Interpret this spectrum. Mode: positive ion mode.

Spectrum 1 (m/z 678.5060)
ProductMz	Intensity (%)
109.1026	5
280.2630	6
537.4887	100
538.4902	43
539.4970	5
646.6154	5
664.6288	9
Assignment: Fragments are those of a phosphatidylethanolamine. Mass fits PE 31:0, C36H72NO8P, as [M+H]+. Only the total of carbons and double bonds is known. tR 547 s.
Peak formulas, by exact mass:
- m/z 280.2630 C18H34NO+
- m/z 537.4887 C34H65O4+

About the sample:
Source given for the study: food metagenome
Acquired on: maXis
Material: food
Extract: ethanol-water
Method: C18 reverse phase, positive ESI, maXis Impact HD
Data set: GFOP - Food - Plate1-26;28
MassIVE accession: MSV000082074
